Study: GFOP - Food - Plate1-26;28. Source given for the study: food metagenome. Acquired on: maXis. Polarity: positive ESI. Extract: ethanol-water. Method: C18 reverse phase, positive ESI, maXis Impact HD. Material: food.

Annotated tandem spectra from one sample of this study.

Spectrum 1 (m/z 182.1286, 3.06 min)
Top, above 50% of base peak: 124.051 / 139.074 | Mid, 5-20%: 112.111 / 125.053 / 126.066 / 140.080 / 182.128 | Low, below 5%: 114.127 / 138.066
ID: Ion C9H16N3O+, likely [M+H]+ of C9H15N3O; structure open.
Peak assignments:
- 112.111 C7H14N+ (C2H2N2O lost)
- 124.051 C5H6N3O+ (C4H10 lost)
- 126.066 C5H8N3O+ (C4H8 lost)
- 138.066 C6H8N3O+ (C3H8 lost)
- 139.074 C6H9N3O+•
- 182.128 C9H16N3O+ precursor

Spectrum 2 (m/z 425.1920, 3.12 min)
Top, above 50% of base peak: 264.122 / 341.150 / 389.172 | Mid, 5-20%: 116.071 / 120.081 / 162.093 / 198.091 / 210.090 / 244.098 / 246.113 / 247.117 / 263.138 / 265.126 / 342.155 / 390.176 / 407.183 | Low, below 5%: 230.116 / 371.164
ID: Ion C20H29N2O8+, likely [M+H]+ of C20H28N2O8; structure open.
Peak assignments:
- 116.071 C5H10NO2+
- 120.081 C8H10N+
- 198.091 C13H12NO+
- 246.113 C14H16NO3+ (C6H13NO5 lost)
- 247.117 C11H19O6+ (C9H10N2O2 lost)
- 264.122 C14H18NO4+ (C6H11NO4 lost)
- 341.150 C19H21N2O4+ (CH8O4 lost)
- 389.172 C20H25N2O6+ (2 H2O lost)
- 407.183 C20H27N2O7+ (H2O lost)
Chance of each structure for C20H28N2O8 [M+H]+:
- 0.19 O=C(CNC(Cc1ccccc1)C(=O)N1CCCC1C(=O)O)C(O)C(O)C(O)CO (in silico)
- 0.04 O=C(O)C1CCCN1C(=O)C(Cc1ccccc1)NCC1(O)OC(CO)C(O)C1O (in silico)
- 0.77 none of these

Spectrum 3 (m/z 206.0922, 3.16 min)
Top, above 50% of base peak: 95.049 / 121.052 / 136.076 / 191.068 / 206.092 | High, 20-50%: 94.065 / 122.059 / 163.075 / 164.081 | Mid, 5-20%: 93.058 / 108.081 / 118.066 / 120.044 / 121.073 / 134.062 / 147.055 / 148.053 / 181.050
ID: Ion C10H12N3O2+, likely [M+H]+ of C10H11N3O2; structure open.
Peak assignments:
- 94.065 C6H8N+ (C4H4N2O2 lost)
- 95.049 C6H7O+ (C4H5N3O lost)
- 108.081 C7H10N+ (C3H2N2O2 lost)
- 118.066 C8H8N+ (C2H4N2O2 lost)
- 120.044 C7H6NO+ (C3H6N2O lost)
- 121.052 C7H7NO+•
- 136.076 C8H10NO+ (C2H2N2O lost)
- 147.055 C8H7N2O+ (C2H5NO lost)
- 164.081 C8H10N3O+ (C2H2O lost)
- 191.068 C9H9N3O2+•
- 206.092 C10H12N3O2+ precursor

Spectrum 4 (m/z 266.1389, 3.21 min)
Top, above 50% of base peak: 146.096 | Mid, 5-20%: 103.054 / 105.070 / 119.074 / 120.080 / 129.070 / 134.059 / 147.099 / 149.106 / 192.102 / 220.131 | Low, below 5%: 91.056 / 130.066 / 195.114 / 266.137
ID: The ion is C14H20NO4+.
Peak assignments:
- 103.054 C8H7+ (C6H13NO4 lost)
- 105.070 C8H9+ (C6H11NO4 lost)
- 120.080 C8H10N+ (C6H10O4 lost)
- 129.070 C10H9+ (C4H11NO4 lost)
- 146.096 C10H12N+ (C4H8O4 lost)
- 192.102 C11H14NO2+ (C3H6O2 lost)
- 266.137 C14H20NO4+ precursor

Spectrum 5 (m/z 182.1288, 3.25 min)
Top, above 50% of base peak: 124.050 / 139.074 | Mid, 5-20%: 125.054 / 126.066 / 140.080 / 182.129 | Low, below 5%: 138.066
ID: Ion C9H16N3O+, likely [M+H]+ of C9H15N3O; structure open.
Peak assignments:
- 124.050 C5H6N3O+ (C4H10 lost)
- 126.066 C5H8N3O+ (C4H8 lost)
- 138.066 C6H8N3O+ (C3H8 lost)
- 139.074 C6H9N3O+•
- 182.129 C9H16N3O+ precursor

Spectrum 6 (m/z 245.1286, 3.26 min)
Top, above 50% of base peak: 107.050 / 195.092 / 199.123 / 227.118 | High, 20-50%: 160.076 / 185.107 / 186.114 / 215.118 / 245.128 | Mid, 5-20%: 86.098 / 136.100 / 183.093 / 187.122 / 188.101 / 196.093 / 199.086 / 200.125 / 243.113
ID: The ion is C14H17N2O2+.
Peak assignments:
- 107.050 C7H7O+ (C7H10N2O lost)
- 136.100 C8H12N2+•
- 160.076 C10H10NO+ (C4H7NO lost)
- 185.107 C12H13N2+ (C2H4O2 lost)
- 195.092 C13H11N2+ (CH6O2 lost)
- 199.086 C12H11N2O+ (C2H6O lost)
- 199.123 C13H15N2+ (CH2O2 lost)
- 215.118 C13H15N2O+ (CH2O lost)
- 227.118 C14H15N2O+ (H2O lost)
- 245.128 C14H17N2O2+ precursor

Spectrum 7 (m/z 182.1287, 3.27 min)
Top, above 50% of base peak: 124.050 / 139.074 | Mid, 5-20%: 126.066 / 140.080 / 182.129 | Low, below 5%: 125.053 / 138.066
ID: Ion C9H16N3O+, likely [M+H]+ of C9H15N3O; structure open.
Peak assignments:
- 124.050 C5H6N3O+ (C4H10 lost)
- 126.066 C5H8N3O+ (C4H8 lost)
- 138.066 C6H8N3O+ (C3H8 lost)
- 139.074 C6H9N3O+•
- 182.129 C9H16N3O+ precursor

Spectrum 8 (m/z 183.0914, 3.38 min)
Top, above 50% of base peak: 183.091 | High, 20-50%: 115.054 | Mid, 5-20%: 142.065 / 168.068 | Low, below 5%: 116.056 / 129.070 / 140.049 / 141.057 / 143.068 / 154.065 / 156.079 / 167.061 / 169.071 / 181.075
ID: The ion is C12H11N2+. Class: Harmala alkaloids.
Peak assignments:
- 115.054 C9H7+ (C3H4N2 lost)
- 140.049 C10H6N+ (C2H5N lost)
- 142.065 C10H8N+ (C2H3N lost)
- 167.061 C11H7N2+ (CH4 lost)
- 168.068 C11H8N2+•
- 183.091 C12H11N2+ precursor

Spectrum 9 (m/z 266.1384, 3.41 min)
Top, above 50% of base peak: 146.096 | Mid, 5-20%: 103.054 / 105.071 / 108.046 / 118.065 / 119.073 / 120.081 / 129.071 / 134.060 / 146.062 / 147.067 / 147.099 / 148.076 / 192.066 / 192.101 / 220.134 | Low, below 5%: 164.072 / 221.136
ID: The ion is C14H20NO4+.
Peak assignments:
- 103.054 C8H7+ (C6H13NO4 lost)
- 118.065 C8H8N+ (C6H12O4 lost)
- 120.081 C8H10N+ (C6H10O4 lost)
- 129.071 C10H9+ (C4H11NO4 lost)
- 134.060 C8H8NO+ (C6H12O3 lost)
- 146.096 C10H12N+ (C4H8O4 lost)
- 148.076 C9H10NO+ (C5H10O3 lost)
- 192.066 C10H10NO3+ (C4H10O lost)
- 192.101 C11H14NO2+ (C3H6O2 lost)
- 220.134 C13H18NO2+ (CH2O2 lost)

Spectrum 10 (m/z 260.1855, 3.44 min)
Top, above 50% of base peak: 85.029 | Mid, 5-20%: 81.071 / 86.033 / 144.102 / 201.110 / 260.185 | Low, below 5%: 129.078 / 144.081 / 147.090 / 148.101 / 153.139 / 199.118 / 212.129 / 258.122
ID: The ion is C13H26NO4+. Class: Fatty Acyls.
Peak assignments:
- 85.029 C4H5O2+ (C9H21NO2 lost)
- 144.081 C10H10N+ (C3H16O4 lost)
- 144.102 C7H14NO2+ (C6H12O2 lost)
- 212.129 C11H18NO3+ (C2H8O lost)
- 260.185 C13H26NO4+ precursor

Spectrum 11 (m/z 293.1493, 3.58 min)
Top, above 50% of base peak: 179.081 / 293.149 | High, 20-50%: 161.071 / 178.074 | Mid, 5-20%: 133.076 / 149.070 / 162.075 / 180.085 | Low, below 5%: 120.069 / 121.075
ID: Ion formula probably C15H21N2O4+.
Peak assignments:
- 133.076 C8H9N2+ (C7H12O4 lost)
- 149.070 C8H9N2O+ (C7H12O3 lost)
- 161.071 C9H9N2O+ (C6H12O3 lost)
- 178.074 C9H10N2O2+•
- 179.081 C9H11N2O2+ (C6H10O2 lost)
- 293.149 C15H21N2O4+ precursor

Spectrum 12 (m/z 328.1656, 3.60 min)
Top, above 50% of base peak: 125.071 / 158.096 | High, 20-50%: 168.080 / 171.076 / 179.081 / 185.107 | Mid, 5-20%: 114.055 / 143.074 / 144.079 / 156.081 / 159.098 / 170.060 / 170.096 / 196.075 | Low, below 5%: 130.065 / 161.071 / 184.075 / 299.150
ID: Ion C18H22N3O3+, likely [M+H]+ of C18H21N3O3; structure open. Class: Harmala alkaloids.
Peak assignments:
- 114.055 C5H8NO2+
- 125.071 C6H9N2O+
- 130.065 C9H8N+ (C9H14N2O3 lost)
- 156.081 C11H10N+ (C7H12N2O3 lost)
- 158.096 C11H12N+ (C7H10N2O3 lost)
- 161.071 C9H9N2O+ (C9H13NO2 lost)
- 168.080 C12H10N+ (C6H12N2O3 lost)
- 170.060 C11H8NO+ (C7H14N2O2 lost)
- 170.096 C12H12N+ (C6H10N2O3 lost)
- 171.076 C7H11N2O3+ (C11H11N lost)
- 179.081 C9H11N2O2+ (C9H11NO lost)
- 184.075 C12H10NO+ (C6H12N2O2 lost)
- 185.107 C12H13N2+ (C6H9NO3 lost)
- 196.075 C13H10NO+ (C5H12N2O2 lost)
Chance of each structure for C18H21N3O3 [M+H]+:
- 0.17 CC1NC(C(=O)N2CCCC2C(=O)O)Cc2c1[nH]c1ccccc21 (in silico)
- 0.83 none of these

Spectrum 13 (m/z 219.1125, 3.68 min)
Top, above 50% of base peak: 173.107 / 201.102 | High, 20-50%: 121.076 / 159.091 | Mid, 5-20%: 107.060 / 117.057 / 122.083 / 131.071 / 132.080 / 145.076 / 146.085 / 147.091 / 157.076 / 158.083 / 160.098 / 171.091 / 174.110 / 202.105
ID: Ion C12H15N2O2+, likely [M+H]+ of C12H14N2O2; structure open.
Peak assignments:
- 107.060 C6H7N2+ (C6H8O2 lost)
- 121.076 C7H9N2+ (C5H6O2 lost)
- 132.080 C9H10N+ (C3H5NO2 lost)
- 145.076 C9H9N2+ (C3H6O2 lost)
- 147.091 C9H11N2+ (C3H4O2 lost)
- 157.076 C10H9N2+ (C2H6O2 lost)
- 158.083 C10H10N2+•
- 159.091 C10H11N2+ (C2H4O2 lost)
- 171.091 C11H11N2+ (CH4O2 lost)
- 173.107 C11H13N2+ (CH2O2 lost)
- 201.102 C12H13N2O+ (H2O lost)
Chance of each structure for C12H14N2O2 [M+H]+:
- 0.06 [5-[(3,6-dimethylpyrazin-2-yl)methyl]furan-2-yl]methanol, Cc1cnc(C)c(Cc2ccc(CO)o2)n1
- 0.05 [5-[(3,5-dimethylpyrazin-2-yl)methyl]furan-2-yl]methanol, Cc1cnc(Cc2ccc(CO)o2)c(C)n1
- 0.89 none of these

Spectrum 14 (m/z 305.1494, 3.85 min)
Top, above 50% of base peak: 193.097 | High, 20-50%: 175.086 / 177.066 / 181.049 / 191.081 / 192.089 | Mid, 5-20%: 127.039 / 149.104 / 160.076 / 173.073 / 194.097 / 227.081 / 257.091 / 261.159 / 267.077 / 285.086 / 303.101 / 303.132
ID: Ion C16H21N2O4+, likely [M+H]+ of C16H20N2O4; structure open.
Peak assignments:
- 127.039 C6H7O3+ (C10H14N2O lost)
- 160.076 C10H10NO+ (C6H11NO3 lost)
- 175.086 C10H11N2O+ (C6H10O3 lost)
- 177.066 C9H9N2O2+ (C7H12O2 lost)
- 181.049 C9H9O4+ (C7H12N2 lost)
- 191.081 C10H11N2O2+ (C6H10O2 lost)
- 192.089 C10H12N2O2+•
- 193.097 C10H13N2O2+ (C6H8O2 lost)
- 194.097 C14H12N+ (C2H9NO4 lost)
- 227.081 C13H11N2O2+ (C3H10O2 lost)
- 261.159 C15H21N2O2+ (CO2 lost)

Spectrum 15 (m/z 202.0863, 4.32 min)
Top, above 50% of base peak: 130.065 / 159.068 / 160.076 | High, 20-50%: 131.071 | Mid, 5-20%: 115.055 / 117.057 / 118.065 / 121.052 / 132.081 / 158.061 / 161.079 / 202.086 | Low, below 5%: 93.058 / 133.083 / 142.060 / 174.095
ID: The ion is C12H12NO2+.
Peak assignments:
- 115.055 C9H7+ (C3H5NO2 lost)
- 117.057 C8H7N+•
- 118.065 C8H8N+ (C4H4O2 lost)
- 130.065 C9H8N+ (C3H4O2 lost)
- 132.081 C9H10N+ (C3H2O2 lost)
- 159.068 C10H9NO+•
- 160.076 C10H10NO+ (C2H2O lost)
- 202.086 C12H12NO2+ precursor

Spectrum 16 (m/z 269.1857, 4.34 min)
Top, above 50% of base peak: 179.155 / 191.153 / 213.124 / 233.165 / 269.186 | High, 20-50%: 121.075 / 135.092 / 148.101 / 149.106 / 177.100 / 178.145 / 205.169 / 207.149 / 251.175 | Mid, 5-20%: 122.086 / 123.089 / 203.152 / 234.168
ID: Ion C14H25N2O3+, likely [M+H]+ of C14H24N2O3; structure open.
Peak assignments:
- 121.075 C7H9N2+ (C7H16O3 lost)
- 135.092 C8H11N2+ (C6H14O3 lost)
- 179.155 C11H19N2+ (C3H6O3 lost)
- 191.153 C12H19N2+ (C2H6O3 lost)
- 205.169 C13H21N2+ (CH2O2 + H2O lost)
- 207.149 C12H19N2O+ (C2H6O2 lost)
- 213.124 C10H17N2O3+ (C4H8 lost)
- 233.165 C14H21N2O+ (2 H2O lost)
- 251.175 C14H23N2O2+ (H2O lost)
- 269.186 C14H25N2O3+ precursor

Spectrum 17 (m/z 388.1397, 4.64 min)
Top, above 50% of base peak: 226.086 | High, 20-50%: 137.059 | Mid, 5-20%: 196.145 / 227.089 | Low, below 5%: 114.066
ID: No annotation.

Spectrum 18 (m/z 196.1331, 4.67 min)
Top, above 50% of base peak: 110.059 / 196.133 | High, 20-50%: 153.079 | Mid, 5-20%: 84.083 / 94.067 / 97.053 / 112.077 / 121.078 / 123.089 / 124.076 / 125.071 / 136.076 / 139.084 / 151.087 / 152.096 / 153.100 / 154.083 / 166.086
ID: The ion is C11H18NO2+.
Peak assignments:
- 110.059 C6H8NO+ (C5H10O lost)
- 112.077 C6H10NO+ (C5H8O lost)
- 124.076 C7H10NO+ (C4H8O lost)
- 136.076 C8H10NO+ (C3H8O lost)
- 153.079 C8H11NO2+•
- 166.086 C9H12NO2+ (C2H6 lost)
- 196.133 C11H18NO2+ precursor

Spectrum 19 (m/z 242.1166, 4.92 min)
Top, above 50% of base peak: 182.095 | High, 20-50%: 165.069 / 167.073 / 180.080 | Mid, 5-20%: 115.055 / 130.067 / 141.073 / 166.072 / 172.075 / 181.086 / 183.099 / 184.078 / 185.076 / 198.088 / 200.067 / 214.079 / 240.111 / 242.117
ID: Unknown.

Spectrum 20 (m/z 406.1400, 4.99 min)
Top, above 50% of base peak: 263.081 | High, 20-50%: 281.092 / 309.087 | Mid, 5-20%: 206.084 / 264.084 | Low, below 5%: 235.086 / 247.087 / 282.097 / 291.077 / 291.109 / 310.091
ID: Ion C22H20N3O5+, likely [M+H]+ of C22H19N3O5; structure open.
Peak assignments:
- 247.087 C16H11N2O+ (C6H9NO4 lost)
- 263.081 C16H11N2O2+ (C6H9NO3 lost)
- 281.092 C16H13N2O3+ (C6H7NO2 lost)
- 291.077 C17H11N2O3+ (C5H9NO2 lost)
- 309.087 C17H13N2O4+ (C5H7NO lost)
Chance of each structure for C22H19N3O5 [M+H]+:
- 0.21 O=C(O)C1CCCN1C(=O)c1cc2c([nH]c3ccccc32)c(-c2ccc(CO)o2)n1 (in silico)
- 0.79 none of these

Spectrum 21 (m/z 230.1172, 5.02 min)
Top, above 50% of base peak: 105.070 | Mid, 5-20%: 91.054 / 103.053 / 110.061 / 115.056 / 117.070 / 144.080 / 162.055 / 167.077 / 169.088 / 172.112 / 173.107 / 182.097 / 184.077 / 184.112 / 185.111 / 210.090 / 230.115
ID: The ion is C14H16NO2+.
Peak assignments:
- 91.054 C7H7+ (C7H9NO2 lost)
- 103.053 C8H7+ (C6H9NO2 lost)
- 105.070 C8H9+ (C6H7NO2 lost)
- 110.061 C6H8NO+ (C8H8O lost)
- 117.070 C9H9+ (C5H7NO2 lost)
- 144.080 C10H10N+ (C4H6O2 lost)
- 162.055 C9H8NO2+ (C5H8 lost)
- 172.112 C12H14N+ (C2H2O2 lost)
- 182.097 C13H12N+ (CH4O2 lost)
- 184.112 C13H14N+ (CH2O2 lost)
Chance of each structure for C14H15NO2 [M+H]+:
- 0.10 O=C(CO)c1cccn1CCc1ccccc1 (in silico)
- 0.03 O=C1C=CCCN1C(=O)CCc1ccccc1
- 0.87 none of these

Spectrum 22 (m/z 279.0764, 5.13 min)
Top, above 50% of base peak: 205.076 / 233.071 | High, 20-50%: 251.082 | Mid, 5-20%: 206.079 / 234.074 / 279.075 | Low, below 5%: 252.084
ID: Ion C16H11N2O3+, likely [M+H]+ of C16H10N2O3; structure open.
Peak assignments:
- 205.076 C14H9N2+ (C2H2O3 lost)
- 233.071 C15H9N2O+ (CH2O2 lost)
- 251.082 C15H11N2O2+ (CO lost)
- 279.075 C16H11N2O3+ precursor
Chance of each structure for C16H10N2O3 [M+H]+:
- 0.17 1-(furan-3-yl)-9H-pyrido[3,4-b]indole-3-carboxylic acid, O=C(O)c1cc2c([nH]c3ccccc32)c(-c2ccoc2)n1
- 0.15 Dehydroxymethylflazine, O=C(O)c1cc2c([nH]c3ccccc32)c(-c2ccco2)n1
- 0.68 none of these

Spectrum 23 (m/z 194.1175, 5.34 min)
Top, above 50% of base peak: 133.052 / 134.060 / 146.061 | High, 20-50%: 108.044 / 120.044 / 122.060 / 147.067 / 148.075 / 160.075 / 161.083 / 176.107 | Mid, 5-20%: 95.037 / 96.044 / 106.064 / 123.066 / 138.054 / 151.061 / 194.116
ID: Ion C11H16NO2+, likely [M+H]+ of C11H15NO2; structure open.
Peak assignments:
- 95.037 C5H5NO+•
- 96.044 C5H6NO+ (C6H10O lost)
- 106.064 C7H8N+ (C4H8O2 lost)
- 108.044 C6H6NO+ (C5H10O lost)
- 120.044 C7H6NO+ (C4H10O lost)
- 122.060 C7H8NO+ (C4H8O lost)
- 133.052 C8H7NO+•
- 134.060 C8H8NO+ (C3H8O lost)
- 146.061 C9H8NO+ (C2H8O lost)
- 147.067 C9H9NO+•
- 148.075 C9H10NO+ (C2H6O lost)
- 160.075 C10H10NO+ (CH6O lost)
- 176.107 C11H14NO+ (H2O lost)
- 194.116 C11H16NO2+ precursor

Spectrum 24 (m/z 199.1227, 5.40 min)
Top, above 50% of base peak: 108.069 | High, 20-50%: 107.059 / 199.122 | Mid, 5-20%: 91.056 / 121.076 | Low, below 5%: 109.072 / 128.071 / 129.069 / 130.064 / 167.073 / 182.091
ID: Ion C13H15N2+, likely [M+H]+ of C13H14N2; structure open.
Peak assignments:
- 108.069 C6H8N2+•
- 121.076 C7H9N2+ (C6H6 lost)
- 129.069 C10H9+ (C3H6N2 lost)
- 199.122 C13H15N2+ precursor

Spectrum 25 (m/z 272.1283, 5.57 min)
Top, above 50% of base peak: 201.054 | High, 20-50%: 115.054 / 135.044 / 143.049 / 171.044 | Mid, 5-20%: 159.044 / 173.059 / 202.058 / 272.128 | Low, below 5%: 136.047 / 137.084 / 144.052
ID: Piperyline, C16H17NO3, [M+H]+, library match (level 2). SMILES O=C(C=CC=Cc1ccc2c(c1)OCO2)N1CCCC1.
Peak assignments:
- 115.054 C9H7+ (C7H11NO3 lost)
- 135.044 C8H7O2+ (C8H11NO lost)
- 143.049 C10H7O+ (C6H11NO2 lost)
- 159.044 C10H7O2+ (C6H11NO lost)
- 171.044 C11H7O2+ (C5H11NO lost)
- 173.059 C11H9O2+ (*C=CC=Cc1ccc2c(c1)OCO2)
- 201.054 C12H9O3+ (*C(=O)C=CC=Cc1ccc2c(c1)OCO2)
- 272.128 C16H18NO3+ precursor

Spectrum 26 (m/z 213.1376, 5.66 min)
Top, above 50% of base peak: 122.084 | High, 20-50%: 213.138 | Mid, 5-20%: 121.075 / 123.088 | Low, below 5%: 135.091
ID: Ion C14H17N2+, likely [M+H]+ of C14H16N2; structure open.
Peak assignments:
- 121.075 C7H9N2+ (C7H8 lost)
- 122.084 C7H10N2+•
- 213.138 C14H17N2+ precursor
Chance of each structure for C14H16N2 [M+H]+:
- 0.09 3,5-dimethyl-2-(2-phenylethyl)pyrazine, Cc1cnc(CCc2ccccc2)c(C)n1
- 0.03 2,5-dimethyl-3-(2-phenylethyl)pyrazine, Cc1cnc(C)c(CCc2ccccc2)n1 (in silico)
- 0.88 none of these

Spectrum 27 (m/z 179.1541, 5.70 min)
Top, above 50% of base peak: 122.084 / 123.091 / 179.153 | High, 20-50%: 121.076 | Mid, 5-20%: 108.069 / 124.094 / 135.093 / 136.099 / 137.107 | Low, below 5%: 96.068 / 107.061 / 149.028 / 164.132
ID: Ion C11H19N2+, likely [M+H]+ of C11H18N2; structure open.
Peak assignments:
- 107.061 C6H7N2+ (C5H12 lost)
- 121.076 C7H9N2+ (C4H10 lost)
- 122.084 C7H10N2+•
- 123.091 C7H11N2+ (C4H8 lost)
- 137.107 C8H13N2+ (C3H6 lost)
- 179.153 C11H19N2+ precursor
Chance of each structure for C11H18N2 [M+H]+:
- 0.48 Cc1cnc(C)c(CCC(C)C)n1
- 0.12 3,5-dimethyl-2-(3-methylbutyl)pyrazine, Cc1cnc(CCC(C)C)c(C)n1
- 0.04 5-Isopentyl-2,3-dimethylpyrazine, Cc1ncc(CCC(C)C)nc1C
- 0.36 none of these

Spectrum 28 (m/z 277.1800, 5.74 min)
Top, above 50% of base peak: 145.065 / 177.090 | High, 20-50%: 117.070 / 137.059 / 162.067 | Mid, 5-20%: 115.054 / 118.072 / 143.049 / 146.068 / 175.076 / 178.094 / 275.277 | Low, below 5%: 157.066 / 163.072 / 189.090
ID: 6-Gingerol, C17H26O4, [M+H-H2O]+, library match (level 2). SMILES CCCCCC(O)CC(=O)CCc1ccc(O)c(OC)c1 No standard was run, so an isomer is possible.
Peak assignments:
- 115.054 C9H7+ (C8H18O3 lost)
- 117.070 C9H9+ (C8H16O3 lost)
- 137.059 C8H9O2+ (C9H16O lost)
- 143.049 C10H7O+ (C7H18O2 lost)
- 145.065 C10H9O+ (C7H16O2 lost)
- 162.067 C10H10O2+•
- 175.076 C11H11O2+ (C6H14O lost)
- 177.090 C11H13O2+ (C6H12O lost)
- 189.090 C12H13O2+ (C5H12O lost)

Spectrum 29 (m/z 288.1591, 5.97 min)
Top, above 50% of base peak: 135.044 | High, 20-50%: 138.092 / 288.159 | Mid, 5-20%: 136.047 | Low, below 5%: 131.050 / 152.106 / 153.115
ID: [M+H]+, C17H21NO3, O=C(C=CCCc1ccc2c(c1)OCO2)N1CCCCC1, Piperanine [level 2].
Peak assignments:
- 131.050 C9H7O+ (C8H15NO2 lost)
- 135.044 C8H7O2+ methylenedioxybenzyl or methoxybenzoyl
- 138.092 C8H12NO+ (*C=CC(=O)N1CCCCC1)
- 152.106 C9H14NO+ (*CC=CC(=O)N1CCCCC1)
- 288.159 C17H22NO3+ precursor
